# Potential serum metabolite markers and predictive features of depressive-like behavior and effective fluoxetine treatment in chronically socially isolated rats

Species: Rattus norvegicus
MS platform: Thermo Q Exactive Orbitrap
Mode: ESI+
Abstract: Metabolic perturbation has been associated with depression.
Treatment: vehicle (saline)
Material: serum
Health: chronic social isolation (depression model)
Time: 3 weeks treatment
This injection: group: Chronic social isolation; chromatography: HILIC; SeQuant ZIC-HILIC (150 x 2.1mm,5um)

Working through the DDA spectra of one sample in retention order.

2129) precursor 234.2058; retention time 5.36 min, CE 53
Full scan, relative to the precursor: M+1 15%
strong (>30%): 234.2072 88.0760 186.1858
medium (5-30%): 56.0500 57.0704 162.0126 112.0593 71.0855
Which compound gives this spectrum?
Ion formula C12H28NO3+; adduct and structure open. Confidence 0.96.
Peaks:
234.2072 C12H28NO3+ precursor
186.1858 C11H24NO+
88.0760 C4H10NO+
71.0855 C5H11+
57.0704 C4H9+
56.0500 C3H6N+
Chance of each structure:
2-hydroxylauric acid, CCCCCCCCCCC(O)C(=O)O as [M+NH4]+: 18%
N,N-bis(2-hydroxyethyl)octan-1-amine oxide, CCCCCCCC[N+]([O-])(CCO)CCO as [M+H]+: 5%
dodecaneperoxoic acid, CCCCCCCCCCCC(=O)OO as [M+NH4]+: 4%
not listed: 73%

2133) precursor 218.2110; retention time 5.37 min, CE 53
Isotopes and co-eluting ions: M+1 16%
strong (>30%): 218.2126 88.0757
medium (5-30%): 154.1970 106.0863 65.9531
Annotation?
Ion formula C12H28NO2+; adduct and structure open. Confidence 0.95.
Peaks:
218.2126 C12H28NO2+ precursor
106.0863 C4H12NO2+
88.0757 C4H10NO+
Chance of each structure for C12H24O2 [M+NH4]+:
Dodecanoic acid, CCCCCCCCCCCC(=O)O: 30%
Methyl undecanoate, CCCCCCCCCCC(=O)OC: 8%
not listed: 62%

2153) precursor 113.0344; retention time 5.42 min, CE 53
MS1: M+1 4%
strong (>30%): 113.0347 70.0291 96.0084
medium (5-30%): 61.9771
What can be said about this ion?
C4H5N2O2+; most likely C4H4N2O2 as [M+H]+. No structure assigned. Confidence 0.94.
Peaks:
113.0347 C4H5N2O2+ precursor
96.0084 C4H2NO2+
70.0291 C3H4NO+
Chance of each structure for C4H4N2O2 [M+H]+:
Uracil, O=c1cc[nH]c(=O)[nH]1: 34%
5H-pyrimidine-2,4-dione, O=C1CC=NC(=O)N1: 4%
not listed: 62%

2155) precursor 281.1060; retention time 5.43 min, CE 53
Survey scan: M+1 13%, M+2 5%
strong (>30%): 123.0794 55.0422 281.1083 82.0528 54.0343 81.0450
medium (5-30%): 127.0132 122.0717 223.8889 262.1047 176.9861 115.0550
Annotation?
Best ion formula, uncertain: C12H17N4O2S+. Confidence 0.73.
Peaks:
281.1083 C12H17N4O2S+ precursor
123.0794 C6H9N3+•
122.0717 C6H8N3+
115.0550 C9H7+
81.0450 C4H5N2+
54.0343 C3H4N+

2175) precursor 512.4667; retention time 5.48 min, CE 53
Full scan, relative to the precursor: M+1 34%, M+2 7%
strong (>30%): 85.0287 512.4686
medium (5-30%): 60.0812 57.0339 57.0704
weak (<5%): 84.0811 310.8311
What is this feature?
Ion formula C31H62NO4+; adduct and structure open. Class: Fatty Acyls. Confidence 1.00.
Peaks:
512.4686 C31H62NO4+ precursor
85.0287 C4H5O2+
84.0811 C5H10N+
60.0812 C3H10N+
57.0704 C4H9+
57.0339 C3H5O+

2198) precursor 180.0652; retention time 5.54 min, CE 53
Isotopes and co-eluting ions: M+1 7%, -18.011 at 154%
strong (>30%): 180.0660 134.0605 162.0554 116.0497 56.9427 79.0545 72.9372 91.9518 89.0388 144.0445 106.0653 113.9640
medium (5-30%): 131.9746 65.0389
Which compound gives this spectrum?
C9H10NO3+; most likely C9H9NO3 as [M+H]+. No structure assigned. Confidence 0.85.
Peaks:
180.0660 C9H10NO3+ precursor
162.0554 C9H8NO2+
144.0445 C9H6NO+
134.0605 C8H8NO+
116.0497 C8H6N+
106.0653 C7H8N+
89.0388 C7H5+
79.0545 C6H7+
65.0389 C5H5+

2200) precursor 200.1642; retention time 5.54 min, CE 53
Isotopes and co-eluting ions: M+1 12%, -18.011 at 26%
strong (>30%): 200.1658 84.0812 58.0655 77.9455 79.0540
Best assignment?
Ion formula C11H22NO2+; adduct and structure open. Confidence 0.95.
Peaks:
200.1658 C11H22NO2+ precursor
84.0812 C5H10N+
79.0540 C6H7+
58.0655 C3H8N+

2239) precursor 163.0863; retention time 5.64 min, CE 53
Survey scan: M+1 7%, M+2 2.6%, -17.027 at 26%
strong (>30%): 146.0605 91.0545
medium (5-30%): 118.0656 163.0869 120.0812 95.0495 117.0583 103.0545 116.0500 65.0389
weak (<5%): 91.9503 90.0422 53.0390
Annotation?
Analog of 4-Aminobenzamide (NC(=O)c1ccc(N)cc1); mass difference +26.0157, +C2H2. 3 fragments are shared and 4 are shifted. Likely C9H10N2O, observed as [M+H]+. Most simply C2H2 more (two carbons and a double bond), position undetermined. The scaffold is a hypothesis.
Peaks:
163.0869 C9H11N2O+ precursor
146.0605 C9H8NO+
120.0812 C8H10N+
118.0656 C8H8N+
103.0545 C8H7+
95.0495 C6H7O+
91.0545 C7H7+
65.0389 C5H5+
53.0390 C4H5+

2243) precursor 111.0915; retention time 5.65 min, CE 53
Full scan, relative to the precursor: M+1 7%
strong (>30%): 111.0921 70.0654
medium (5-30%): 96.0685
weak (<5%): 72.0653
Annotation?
Ion formula C6H11N2+; adduct and structure open. Confidence 0.99.
Peaks:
111.0921 C6H11N2+ precursor
70.0654 C4H8N+

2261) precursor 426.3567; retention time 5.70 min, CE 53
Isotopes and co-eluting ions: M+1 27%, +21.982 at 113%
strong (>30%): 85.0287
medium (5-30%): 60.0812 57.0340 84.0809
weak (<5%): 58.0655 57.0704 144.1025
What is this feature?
Ion formula C25H48NO4+; adduct and structure open. Class: Fatty Acyls. Confidence 1.00.
Peaks:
85.0287 C4H5O2+
84.0809 C5H10N+
60.0812 C3H10N+
58.0655 C3H8N+
57.0340 C3H5O+

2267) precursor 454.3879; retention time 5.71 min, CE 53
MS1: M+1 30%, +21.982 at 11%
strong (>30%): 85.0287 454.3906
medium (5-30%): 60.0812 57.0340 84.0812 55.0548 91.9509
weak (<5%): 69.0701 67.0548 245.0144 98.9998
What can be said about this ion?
Ion formula C27H52NO4+; adduct and structure open. Class: Fatty Acyls. Confidence 1.00.
Peaks:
454.3906 C27H52NO4+ precursor
85.0287 C4H5O2+
84.0812 C5H10N+
69.0701 C5H9+
60.0812 C3H10N+
57.0340 C3H5O+
55.0548 C4H7+

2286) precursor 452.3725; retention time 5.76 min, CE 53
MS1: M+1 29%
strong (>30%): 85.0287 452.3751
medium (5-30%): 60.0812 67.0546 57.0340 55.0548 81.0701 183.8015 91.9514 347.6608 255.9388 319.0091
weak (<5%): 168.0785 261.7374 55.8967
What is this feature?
Ion formula C27H50NO4+; adduct and structure open. Class: Fatty Acyls. Confidence 1.00.
Peaks:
452.3751 C27H50NO4+ precursor
85.0287 C4H5O2+
81.0701 C6H9+
67.0546 C5H7+
60.0812 C3H10N+
57.0340 C3H5O+
55.0548 C4H7+
